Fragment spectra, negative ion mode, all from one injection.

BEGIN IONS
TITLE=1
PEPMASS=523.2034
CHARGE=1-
225.1131 100 C12H17O4-
405.1762 73
523.2051 58 precursor
59.0138 46 C2H3O2-
181.1234 40 C11H17O2-
71.0138 28 C3H3O2-
89.0245 22 C3H5O3-
135.0298 13 C4H7O5-
61.9883 13
73.0294 12 C3H5O2-
END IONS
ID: Composition C22H35O14-; not identified further. Confidence 0.98. CE 27.5.

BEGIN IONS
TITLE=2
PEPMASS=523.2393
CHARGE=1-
169.1234 100 C10H17O2-
89.0245 85 C3H5O3-
59.0138 81 C2H3O2-
71.0138 69 C3H3O2-
293.0878 42 C11H17O9-
149.0457 42 C5H9O5-
61.9883 28
101.0244 25 C4H5O3-
131.0350 23 C5H7O4-
125.0245 15 C6H5O3-
END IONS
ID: Composition C23H39O13-; not identified further. Confidence 1.00. CE 27.5.

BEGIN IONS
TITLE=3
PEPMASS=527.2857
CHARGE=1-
527.2883 100 precursor
277.2173 65 C18H29O2-
113.0246 38 C5H5O3-
85.0295 26 C4H5O2-
71.0138 24 C3H3O2-
75.0088 22 C2H3O3-
59.0138 22 C2H3O2-
99.0087 13 C4H3O3-
249.0619 11 C9H13O8-
267.0732 9 C9H15O9-
END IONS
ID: Ion C27H43O10-, likely [M-H]- of C27H44O10; structure open. Confidence 0.99. CE 27.5.
Ranked candidates for C27H44O10 [M-H]-: CCC=CCC=CCC=CCCCCCCCC(=O)OCC(O)COC1OC(C(=O)O)C(O)C(O)C1O (in silico) 0.15; CCC=CCC=CCC=CCCCCCCCC(=O)OCC(CO)OC1OC(C(=O)O)C(O)C(O)C1O (in silico) 0.03; not listed 0.82

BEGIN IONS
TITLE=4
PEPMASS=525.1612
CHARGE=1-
165.0558 100 C9H9O3-
151.0402 99 C8H7O3-
167.0350 95 C8H7O4-
150.0324 83 C8H6O3-•
407.1348 80 C20H23O9-
195.0662 60 C10H11O4-
136.0167 56 C7H4O3-•
363.1089 46 C18H19O8-
61.9883 42
149.0244 34 C8H5O3-
END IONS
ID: Composition C24H29O13-; not identified further. Confidence 1.00. CE 27.5.

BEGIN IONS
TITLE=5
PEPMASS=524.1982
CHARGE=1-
61.9883 100
407.2646 8
73.0294 6 C3H5O2-
59.0138 4
362.1688 4
406.2542 2
END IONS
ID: Level 4: C21H34NO14-. CE 27.5.

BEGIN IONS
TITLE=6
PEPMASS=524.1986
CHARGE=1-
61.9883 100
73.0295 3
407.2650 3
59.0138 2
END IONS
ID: Level 4: C21H34NO14-. CE 27.5.

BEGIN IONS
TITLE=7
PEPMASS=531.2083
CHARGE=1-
119.0351 100 C4H7O4-
59.0138 54 C2H3O2-
281.1393 37 C15H21O5-
531.2079 34 precursor
205.1232 34 C13H17O2-
71.0138 29 C3H3O2-
89.0245 28 C3H5O3-
161.1335 22 C12H17-
101.0245 20 C4H5O3-
249.1135 18 C14H17O4-
END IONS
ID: Composition C24H35O13-; not identified further. Confidence 0.99. CE 27.5.

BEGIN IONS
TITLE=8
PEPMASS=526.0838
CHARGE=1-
301.0352 100 C15H9O7-
463.0882 91
151.0037 54
61.9883 47
178.9986 24
107.0139 12
464.0913 9
121.0296 9 C7H5O2-
59.0138 8 C2H3O2-
302.0386 6
END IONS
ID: The ion is best explained as C21H20NO15-. CE 27.5.

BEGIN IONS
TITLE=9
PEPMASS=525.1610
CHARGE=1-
167.0349 100 C8H7O4-
165.0557 49 C9H9O3-
152.0115 47 C7H4O4-•
150.0323 43 C8H6O3-•
363.1086 32 C18H19O8-
195.0662 29 C10H11O4-
108.0217 21 C6H4O2-•
61.9883 20
315.0874 19 C17H15O6-
123.0453 17 C7H7O2-
END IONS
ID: Composition C24H29O13-; not identified further. Confidence 1.00. CE 27.5.

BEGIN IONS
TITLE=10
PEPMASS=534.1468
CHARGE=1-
61.9883 100
59.0138 43 C2H3O2-
71.0138 9 C3H3O2-
73.0295 5 C3H5O2-
101.0245 4
89.0245 3
474.1889 3
102.9862 3
85.0297 2
87.0089 2
END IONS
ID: Level 4: C21H28NO15-. CE 27.5.

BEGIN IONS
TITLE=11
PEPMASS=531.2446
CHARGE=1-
59.0138 100 C2H3O2-
99.0452 14 C5H7O2-
71.0138 8 C3H3O2-
101.0245 7 C4H5O3-
167.1077 7 C10H15O2-
73.0294 5 C3H5O2-
471.2215 5
203.0565 4 C8H11O6-
89.0245 4
81.0346 4
END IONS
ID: Ion formula probably C25H39O12-. Confidence 0.72. CE 27.5.

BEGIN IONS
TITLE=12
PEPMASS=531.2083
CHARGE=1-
59.0138 100 C2H3O2-
119.0350 88 C4H7O4-
61.9883 68
249.1131 68 C14H17O4-
89.0244 53 C3H5O3-
429.1757 52
205.1232 44 C13H17O2-
71.0138 44 C3H3O2-
531.2059 38 precursor
101.0244 36 C4H5O3-
END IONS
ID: Composition C24H35O13-; not identified further. Confidence 0.99. CE 27.5.

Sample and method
Organism listed for the study: Euonymus alatus
Mass spectrometer: Q Exactive
Title: Reference metabolome of Euonymus alatus, several tissues, redundant spectra removed
